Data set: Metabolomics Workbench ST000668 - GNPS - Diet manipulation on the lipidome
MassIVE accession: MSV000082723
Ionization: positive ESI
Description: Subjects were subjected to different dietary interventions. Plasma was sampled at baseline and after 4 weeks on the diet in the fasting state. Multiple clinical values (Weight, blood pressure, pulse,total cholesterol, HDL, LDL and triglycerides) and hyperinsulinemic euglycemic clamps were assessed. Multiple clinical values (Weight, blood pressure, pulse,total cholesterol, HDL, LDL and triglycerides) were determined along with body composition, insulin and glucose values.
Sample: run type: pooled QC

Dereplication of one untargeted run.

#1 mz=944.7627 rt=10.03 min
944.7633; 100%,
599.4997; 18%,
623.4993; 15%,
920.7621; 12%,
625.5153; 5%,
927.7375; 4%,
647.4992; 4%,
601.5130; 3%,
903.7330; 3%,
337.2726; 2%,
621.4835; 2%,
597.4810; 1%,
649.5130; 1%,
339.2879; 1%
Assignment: Level 3: TG 58:10 | C61H98O6 | [M+NH4]+.
Assigned peaks: 944.7633: precursor; 927.7375: C61H99O6+ (NH3 lost); 903.7330: C58H97NO6+•; 647.4992: C43H67O4+; 625.5153: C41H69O4+; 623.4993: C41H67O4+; 621.4835: C41H65O4+; 599.4997: C39H67O4+; 339.2879: C21H39O3+; 337.2726: C21H37O3+

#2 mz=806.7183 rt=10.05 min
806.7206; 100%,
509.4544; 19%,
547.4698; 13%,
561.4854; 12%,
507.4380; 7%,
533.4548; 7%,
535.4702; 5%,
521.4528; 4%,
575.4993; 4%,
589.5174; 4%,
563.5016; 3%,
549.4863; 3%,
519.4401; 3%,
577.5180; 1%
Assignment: Lipid: TG 47:2 (C50H92O6, [M+NH4]+).
Assigned peaks: 806.7206: precursor; 589.5174: C38H69O4+; 577.5180: C37H69O4+; 575.4993: C37H67O4+; 563.5016: C36H67O4+; 561.4854: C36H65O4+; 549.4863: C35H65O4+; 547.4698: C35H63O4+; 535.4702: C34H63O4+; 533.4548: C34H61O4+; 521.4528: C33H61O4+; 519.4401: C33H59O4+; 509.4544: C32H61O4+; 507.4380: C32H59O4+

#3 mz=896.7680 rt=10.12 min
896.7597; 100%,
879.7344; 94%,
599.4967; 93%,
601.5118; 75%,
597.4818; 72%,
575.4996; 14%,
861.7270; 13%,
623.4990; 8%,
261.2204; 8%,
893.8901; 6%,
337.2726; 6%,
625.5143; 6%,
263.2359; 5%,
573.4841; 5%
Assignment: Level 4: C57H102NO6+.
Assigned peaks: 896.7597: precursor; 861.7270: C57H97O5+ (H2O + NH3 lost); 625.5143: C41H69O4+; 623.4990: C41H67O4+; 575.4996: C37H67O4+; 573.4841: C37H65O4+; 337.2726: C21H37O3+; 263.2359: C18H31O+; 261.2204: C18H29O+

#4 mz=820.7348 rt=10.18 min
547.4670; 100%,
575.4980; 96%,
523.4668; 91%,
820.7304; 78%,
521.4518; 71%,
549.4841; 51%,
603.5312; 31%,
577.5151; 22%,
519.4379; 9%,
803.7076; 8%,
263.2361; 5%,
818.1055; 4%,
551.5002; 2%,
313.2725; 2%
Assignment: Lipid: TG 48:2 (C51H94O6, [M+NH4]+).
Assigned peaks: 820.7304: precursor; 803.7076: C51H95O6+ (NH3 lost); 603.5312: C39H71O4+; 577.5151: C37H69O4+; 549.4841: C35H65O4+; 519.4379: C33H59O4+; 263.2361: C18H31O+

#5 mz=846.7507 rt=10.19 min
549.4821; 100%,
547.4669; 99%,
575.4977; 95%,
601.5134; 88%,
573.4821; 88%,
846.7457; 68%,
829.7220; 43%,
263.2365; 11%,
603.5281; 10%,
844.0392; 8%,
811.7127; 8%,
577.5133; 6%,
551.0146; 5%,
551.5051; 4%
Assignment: Level 3: TG 50:3 | C53H96O6 | [M+NH4]+.
Assigned peaks: 846.7457: precursor; 829.7220: C53H97O6+ (NH3 lost); 811.7127: C53H95O5+ (H2O + NH3 lost); 263.2365: C18H31O+

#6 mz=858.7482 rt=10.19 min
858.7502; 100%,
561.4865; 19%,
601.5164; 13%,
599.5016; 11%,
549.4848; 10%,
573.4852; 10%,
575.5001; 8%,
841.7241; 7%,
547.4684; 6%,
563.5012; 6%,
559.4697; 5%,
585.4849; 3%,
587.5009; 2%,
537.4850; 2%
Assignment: Lipid: TG 51:4 (C54H96O6, [M+NH4]+).
Assigned peaks: 858.7502: precursor; 841.7241: C54H97O6+ (NH3 lost); 601.5164: C39H69O4+; 599.5016: C39H67O4+; 587.5009: C38H67O4+; 585.4849: C38H65O4+; 575.5001: C37H67O4+; 573.4852: C37H65O4+; 563.5012: C36H67O4+; 561.4865: C36H65O4+; 559.4697: C36H63O4+; 549.4848: C35H65O4+; 547.4684: C35H63O4+; 537.4850: C34H65O4+

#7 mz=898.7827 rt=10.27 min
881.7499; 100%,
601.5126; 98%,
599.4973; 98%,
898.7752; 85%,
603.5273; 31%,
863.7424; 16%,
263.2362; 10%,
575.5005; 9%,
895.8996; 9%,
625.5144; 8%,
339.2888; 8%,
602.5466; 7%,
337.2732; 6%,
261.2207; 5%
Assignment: Formula only (level 4): ion C57H104NO6+; adduct uncertain.
Assigned peaks: 898.7752: precursor; 863.7424: C57H99O5+ (H2O + NH3 lost); 625.5144: C41H69O4+; 575.5005: C37H67O4+; 339.2888: C21H39O3+; 337.2732: C21H37O3+; 263.2362: C18H31O+; 261.2207: C18H29O+

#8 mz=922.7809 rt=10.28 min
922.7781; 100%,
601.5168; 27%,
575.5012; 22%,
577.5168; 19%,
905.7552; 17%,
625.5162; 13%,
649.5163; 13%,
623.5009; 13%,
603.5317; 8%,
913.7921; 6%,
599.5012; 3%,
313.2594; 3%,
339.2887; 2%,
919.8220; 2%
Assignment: [M+NH4]+ of TG 56:7, C59H100O6 (rule-based lipid annotation).
Assigned peaks: 922.7781: precursor; 905.7552: C59H101O6+ (NH3 lost); 649.5163: C43H69O4+; 625.5162: C41H69O4+; 623.5009: C41H67O4+; 603.5317: C39H71O4+; 601.5168: C39H69O4+; 599.5012: C39H67O4+; 577.5168: C37H69O4+; 575.5012: C37H67O4+; 339.2887: C21H39O3+

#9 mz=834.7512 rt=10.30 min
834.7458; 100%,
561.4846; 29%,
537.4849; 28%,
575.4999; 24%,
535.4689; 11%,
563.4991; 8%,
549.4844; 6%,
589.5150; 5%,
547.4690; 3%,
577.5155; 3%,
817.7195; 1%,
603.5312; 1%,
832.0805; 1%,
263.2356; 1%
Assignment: Level 3: TG 49:2 | C52H96O6 | [M+NH4]+.
Assigned peaks: 834.7458: precursor; 589.5150: C38H69O4+; 577.5155: C37H69O4+; 575.4999: C37H67O4+; 563.4991: C36H67O4+; 561.4846: C36H65O4+; 549.4844: C35H65O4+; 547.4690: C35H63O4+; 537.4849: C34H65O4+; 535.4689: C34H63O4+

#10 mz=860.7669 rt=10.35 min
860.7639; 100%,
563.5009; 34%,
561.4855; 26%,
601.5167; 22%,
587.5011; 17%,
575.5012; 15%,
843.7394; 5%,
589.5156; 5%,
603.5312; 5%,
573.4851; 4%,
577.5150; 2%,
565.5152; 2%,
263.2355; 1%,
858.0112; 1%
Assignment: triacylglycerol; TG 51:3; C54H98O6; [M+NH4]+.
Assigned peaks: 860.7639: precursor; 843.7394: C54H99O6+ (NH3 lost); 603.5312: C39H71O4+; 601.5167: C39H69O4+; 589.5156: C38H69O4+; 587.5011: C38H67O4+; 577.5150: C37H69O4+; 575.5012: C37H67O4+; 573.4851: C37H65O4+; 565.5152: C36H69O4+; 563.5009: C36H67O4+; 561.4855: C36H65O4+

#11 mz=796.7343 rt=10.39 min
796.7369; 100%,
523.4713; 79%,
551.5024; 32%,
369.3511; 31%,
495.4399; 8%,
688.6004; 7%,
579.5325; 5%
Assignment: Level 3: TG 46:0 | C49H94O6 | [M+NH4]+.
Assigned peaks: 796.7369: precursor; 579.5325: C37H71O4+; 551.5024: C35H67O4+; 523.4713: C33H63O4+; 495.4399: C31H59O4+; 369.3511: C27H45+

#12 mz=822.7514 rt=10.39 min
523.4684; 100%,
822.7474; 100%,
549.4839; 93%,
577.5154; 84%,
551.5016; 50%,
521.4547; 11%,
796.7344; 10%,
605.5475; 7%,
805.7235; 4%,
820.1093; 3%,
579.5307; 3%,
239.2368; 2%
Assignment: Lipid: TG 48:1 (C51H96O6, [M+NH4]+).
Assigned peaks: 822.7474: precursor; 796.7344: C49H98NO6+ (C2H2 lost); 605.5475: C39H73O4+; 577.5154: C37H69O4+; 551.5016: C35H67O4+; 549.4839: C35H65O4+; 523.4684: C33H63O4+; 521.4547: C33H61O4+

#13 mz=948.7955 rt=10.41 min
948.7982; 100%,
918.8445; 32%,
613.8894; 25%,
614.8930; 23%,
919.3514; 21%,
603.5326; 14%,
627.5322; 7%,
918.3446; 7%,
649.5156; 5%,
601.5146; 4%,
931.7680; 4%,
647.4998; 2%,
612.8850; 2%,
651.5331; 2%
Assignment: Level 3: TG 58:8 | C61H102O6 | [M+NH4]+.
Assigned peaks: 948.7982: precursor; 931.7680: C61H103O6+ (NH3 lost); 651.5331: C43H71O4+; 649.5156: C43H69O4+; 647.4998: C43H67O4+; 627.5322: C41H71O4+; 603.5326: C39H71O4+; 601.5146: C39H69O4+

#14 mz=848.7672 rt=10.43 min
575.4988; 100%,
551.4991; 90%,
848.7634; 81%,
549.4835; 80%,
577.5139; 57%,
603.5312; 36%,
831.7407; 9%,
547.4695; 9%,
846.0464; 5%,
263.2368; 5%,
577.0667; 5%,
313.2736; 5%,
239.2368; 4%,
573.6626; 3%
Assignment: Lipid: TG 50:2 (C53H98O6, [M+NH4]+).
Assigned peaks: 848.7634: precursor; 831.7407: C53H99O6+ (NH3 lost); 603.5312: C39H71O4+; 575.4988: C37H67O4+; 551.4991: C35H67O4+; 549.4835: C35H65O4+; 547.4695: C35H63O4+; 313.2736: C19H37O3+; 263.2368: C18H31O+

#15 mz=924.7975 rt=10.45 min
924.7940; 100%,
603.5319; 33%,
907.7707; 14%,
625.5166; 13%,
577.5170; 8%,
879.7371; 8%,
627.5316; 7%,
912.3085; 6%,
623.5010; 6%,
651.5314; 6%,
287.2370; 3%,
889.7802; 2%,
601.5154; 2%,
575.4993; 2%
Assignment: Lipid: TG 56:6 (C59H102O6, [M+NH4]+).
Assigned peaks: 924.7940: precursor; 907.7707: C59H103O6+ (NH3 lost); 879.7371: C57H99O6+ (C2H7N lost); 651.5314: C43H71O4+; 627.5316: C41H71O4+; 625.5166: C41H69O4+; 623.5010: C41H67O4+; 603.5319: C39H71O4+; 601.5154: C39H69O4+; 577.5170: C37H69O4+; 575.4993: C37H67O4+; 287.2370: C20H31O+

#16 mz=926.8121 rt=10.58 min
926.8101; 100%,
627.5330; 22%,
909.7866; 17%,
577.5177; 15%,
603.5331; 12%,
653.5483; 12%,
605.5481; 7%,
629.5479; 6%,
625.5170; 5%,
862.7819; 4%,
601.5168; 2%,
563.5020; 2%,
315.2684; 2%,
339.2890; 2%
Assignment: [M+NH4]+ of TG 56:5, C59H104O6 (rule-based lipid annotation).
Assigned peaks: 926.8101: precursor; 909.7866: C59H105O6+ (NH3 lost); 862.7819: C54H104NO6+ (C5H4 lost); 653.5483: C43H73O4+; 629.5479: C41H73O4+; 627.5330: C41H71O4+; 625.5170: C41H69O4+; 605.5481: C39H73O4+; 603.5331: C39H71O4+; 601.5168: C39H69O4+; 577.5177: C37H69O4+; 563.5020: C36H67O4+; 339.2890: C21H39O3+; 315.2684: C22H35O+

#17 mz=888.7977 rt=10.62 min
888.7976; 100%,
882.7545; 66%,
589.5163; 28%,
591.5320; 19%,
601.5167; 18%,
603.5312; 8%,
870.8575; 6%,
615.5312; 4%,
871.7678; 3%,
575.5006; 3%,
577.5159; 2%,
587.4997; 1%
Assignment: [M+NH4]+ of TG 53:3, C56H102O6 (rule-based lipid annotation).
Assigned peaks: 888.7976: precursor; 615.5312: C40H71O4+; 603.5312: C39H71O4+; 601.5167: C39H69O4+; 591.5320: C38H71O4+; 589.5163: C38H69O4+; 575.5006: C37H67O4+

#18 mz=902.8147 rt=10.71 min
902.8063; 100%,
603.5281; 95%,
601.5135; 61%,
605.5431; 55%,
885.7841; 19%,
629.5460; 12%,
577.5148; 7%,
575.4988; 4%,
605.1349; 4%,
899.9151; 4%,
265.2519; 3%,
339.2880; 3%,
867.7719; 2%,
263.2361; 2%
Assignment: Lipid: TG 54:3 (C57H104O6, [M+NH4]+).
Assigned peaks: 902.8063: precursor; 885.7841: C57H105O6+ (NH3 lost); 629.5460: C41H73O4+; 577.5148: C37H69O4+; 575.4988: C37H67O4+

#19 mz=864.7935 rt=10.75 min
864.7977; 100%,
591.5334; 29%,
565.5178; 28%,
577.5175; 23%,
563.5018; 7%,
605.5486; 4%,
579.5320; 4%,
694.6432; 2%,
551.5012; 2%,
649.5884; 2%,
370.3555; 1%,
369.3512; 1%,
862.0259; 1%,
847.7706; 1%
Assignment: triacylglycerol; TG 51:1; C54H102O6; [M+NH4]+.
Assigned peaks: 864.7977: precursor; 605.5486: C39H73O4+; 591.5334: C38H71O4+; 579.5320: C37H71O4+; 577.5175: C37H69O4+; 565.5178: C36H69O4+; 563.5018: C36H67O4+; 551.5012: C35H67O4+

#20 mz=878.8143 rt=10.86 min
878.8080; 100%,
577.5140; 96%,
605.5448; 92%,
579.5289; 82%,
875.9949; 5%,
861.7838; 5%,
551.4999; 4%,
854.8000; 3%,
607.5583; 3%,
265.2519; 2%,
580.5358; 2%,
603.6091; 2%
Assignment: [M+NH4]+ of TG 52:1, C55H104O6 (rule-based lipid annotation).
Assigned peaks: 878.8080: precursor; 861.7838: C55H105O6+ (NH3 lost); 551.4999: C35H67O4+

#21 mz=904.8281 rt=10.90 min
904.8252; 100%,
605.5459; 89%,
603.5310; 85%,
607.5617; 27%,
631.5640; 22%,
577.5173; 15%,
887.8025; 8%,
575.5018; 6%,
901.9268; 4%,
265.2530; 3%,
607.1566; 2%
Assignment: triacylglycerol; TG 54:2; C57H106O6; [M+NH4]+. Sum composition; the individual chains are not resolved.
Assigned peaks: 904.8252: precursor; 887.8025: C57H107O6+ (NH3 lost); 631.5640: C41H75O4+; 607.5617: C39H75O4+; 605.5459: C39H73O4+; 603.5310: C39H71O4+; 577.5173: C37H69O4+; 575.5018: C37H67O4+

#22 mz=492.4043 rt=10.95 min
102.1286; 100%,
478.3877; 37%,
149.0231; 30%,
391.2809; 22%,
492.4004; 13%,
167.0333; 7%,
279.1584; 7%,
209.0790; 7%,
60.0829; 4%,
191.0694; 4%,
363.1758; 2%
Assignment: Ion formula C30H54NO4+; adduct and structure open.
Assigned peaks: 492.4004: precursor; 478.3877: C29H52NO4+ (CH2 lost); 279.1584: C16H23O4+; 167.0333: C8H7O4+; 149.0231: C8H5O3+; 102.1286: C6H16N+

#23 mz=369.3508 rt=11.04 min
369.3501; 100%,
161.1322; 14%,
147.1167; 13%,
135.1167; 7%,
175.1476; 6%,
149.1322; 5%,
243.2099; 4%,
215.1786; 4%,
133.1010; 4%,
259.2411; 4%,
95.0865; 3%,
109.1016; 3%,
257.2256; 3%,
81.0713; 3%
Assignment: Ion formula C27H45+; adduct and structure open. Class: Steroids and steroid derivatives.
Assigned peaks: 369.3501: precursor; 259.2411: C19H31+; 257.2256: C19H29+; 243.2099: C18H27+; 215.1786: C16H23+; 175.1476: C13H19+; 161.1322: C12H17+; 149.1322: C11H17+; 147.1167: C11H15+; 135.1167: C10H15+; 133.1010: C10H13+; 109.1016: C8H13+; 95.0865: C7H11+

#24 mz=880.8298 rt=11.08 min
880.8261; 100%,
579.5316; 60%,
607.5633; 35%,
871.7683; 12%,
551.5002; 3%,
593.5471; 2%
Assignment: [M+NH4]+ of TG 52:0, C55H106O6 (rule-based lipid annotation).
Assigned peaks: 880.8261: precursor; 607.5633: C39H75O4+; 579.5316: C37H71O4+; 551.5002: C35H67O4+

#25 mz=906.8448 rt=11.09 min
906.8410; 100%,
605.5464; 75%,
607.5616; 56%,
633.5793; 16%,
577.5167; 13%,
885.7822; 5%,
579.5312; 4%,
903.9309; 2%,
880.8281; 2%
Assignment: [M+NH4]+ of TG 54:1, C57H108O6 (rule-based lipid annotation). Only the total of carbons and double bonds is known.
Assigned peaks: 906.8410: precursor; 633.5793: C41H77O4+; 607.5616: C39H75O4+; 605.5464: C39H73O4+; 579.5312: C37H71O4+; 577.5167: C37H69O4+

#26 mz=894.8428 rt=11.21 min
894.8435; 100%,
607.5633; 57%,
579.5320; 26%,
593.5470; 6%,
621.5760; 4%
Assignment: Lipid: TG 53:0 (C56H108O6, [M+NH4]+).
Assigned peaks: 894.8435: precursor; 607.5633: C39H75O4+; 593.5470: C38H73O4+; 579.5320: C37H71O4+

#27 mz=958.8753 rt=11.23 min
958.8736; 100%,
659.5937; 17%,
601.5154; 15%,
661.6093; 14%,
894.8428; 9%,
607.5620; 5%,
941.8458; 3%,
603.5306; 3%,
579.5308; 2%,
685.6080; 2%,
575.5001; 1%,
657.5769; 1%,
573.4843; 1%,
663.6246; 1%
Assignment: Ion formula C61H116NO6+; adduct and structure open. Class: Glycerolipids.
Assigned peaks: 958.8736: precursor; 941.8458: C61H113O6+ (NH3 lost); 894.8428: C56H112NO6+ (C5H4 lost); 685.6080: C45H81O4+; 663.6246: C43H83O4+; 661.6093: C43H81O4+; 659.5937: C43H79O4+; 657.5769: C43H77O4+; 607.5620: C39H75O4+; 603.5306: C39H71O4+; 601.5154: C39H69O4+; 579.5308: C37H71O4+; 575.5001: C37H67O4+; 573.4843: C37H65O4+

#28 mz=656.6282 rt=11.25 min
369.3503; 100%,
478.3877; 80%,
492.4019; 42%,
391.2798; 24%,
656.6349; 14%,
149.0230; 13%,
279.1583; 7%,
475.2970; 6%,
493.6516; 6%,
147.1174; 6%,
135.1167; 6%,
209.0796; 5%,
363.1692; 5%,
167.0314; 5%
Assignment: Lipid: CE 17:0 (C44H78O2, [M+NH4]+).
Assigned peaks: 656.6349: precursor; 369.3503: C27H45+; 147.1174: C11H15+; 135.1167: C10H15+

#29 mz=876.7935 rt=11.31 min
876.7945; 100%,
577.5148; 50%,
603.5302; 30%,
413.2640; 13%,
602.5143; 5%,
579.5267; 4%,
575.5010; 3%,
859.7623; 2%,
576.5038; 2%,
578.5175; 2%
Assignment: triacylglycerol; TG 52:2; C55H102O6; [M+NH4]+. Only the total of carbons and double bonds is known.
Assigned peaks: 876.7945: precursor; 603.5302: C39H71O4+; 577.5148: C37H69O4+; 575.5010: C37H67O4+

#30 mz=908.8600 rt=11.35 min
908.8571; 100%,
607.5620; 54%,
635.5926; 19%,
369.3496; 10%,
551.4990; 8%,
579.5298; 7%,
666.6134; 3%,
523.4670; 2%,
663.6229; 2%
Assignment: [M+NH4]+ of TG 54:0, C57H110O6 (rule-based lipid annotation). Sum composition; the individual chains are not resolved.
Assigned peaks: 908.8571: precursor; 635.5926: C41H79O4+; 607.5620: C39H75O4+; 369.3496: C27H45+

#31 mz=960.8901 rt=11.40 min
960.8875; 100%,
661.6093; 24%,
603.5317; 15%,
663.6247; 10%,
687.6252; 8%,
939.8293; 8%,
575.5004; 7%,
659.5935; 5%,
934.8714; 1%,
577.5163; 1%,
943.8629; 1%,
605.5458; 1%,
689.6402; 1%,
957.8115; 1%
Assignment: triacylglycerol; TG 58:2; C61H114O6; [M+NH4]+.
Assigned peaks: 960.8875: precursor; 687.6252: C45H83O4+; 663.6247: C43H83O4+; 661.6093: C43H81O4+; 659.5935: C43H79O4+; 603.5317: C39H71O4+; 577.5163: C37H69O4+; 575.5004: C37H67O4+

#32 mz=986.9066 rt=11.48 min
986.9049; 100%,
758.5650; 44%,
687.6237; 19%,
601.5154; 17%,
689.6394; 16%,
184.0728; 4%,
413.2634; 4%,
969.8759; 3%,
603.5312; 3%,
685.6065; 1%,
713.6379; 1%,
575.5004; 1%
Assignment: Lipid: TG 60:3 (C63H116O6, [M+NH4]+).
Assigned peaks: 986.9049: precursor; 689.6394: C45H85O4+; 687.6237: C45H83O4+; 603.5312: C39H71O4+; 601.5154: C39H69O4+

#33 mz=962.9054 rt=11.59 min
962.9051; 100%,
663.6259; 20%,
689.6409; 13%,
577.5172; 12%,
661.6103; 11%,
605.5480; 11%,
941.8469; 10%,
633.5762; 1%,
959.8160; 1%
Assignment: [M+NH4]+ of TG 58:1, C61H116O6 (rule-based lipid annotation). Only the total of carbons and double bonds is known.
Assigned peaks: 962.9051: precursor; 689.6409: C45H85O4+; 663.6259: C43H83O4+; 661.6103: C43H81O4+; 605.5480: C39H73O4+; 577.5172: C37H69O4+

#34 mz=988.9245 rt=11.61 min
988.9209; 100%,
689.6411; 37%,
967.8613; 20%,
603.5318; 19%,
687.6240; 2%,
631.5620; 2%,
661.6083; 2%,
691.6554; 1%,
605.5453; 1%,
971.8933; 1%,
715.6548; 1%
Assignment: Level 3: TG 60:2 | C63H118O6 | [M+NH4]+.
Assigned peaks: 988.9209: precursor; 689.6411: C45H85O4+; 687.6240: C45H83O4+; 661.6083: C43H81O4+; 631.5620: C41H75O4+; 603.5318: C39H71O4+
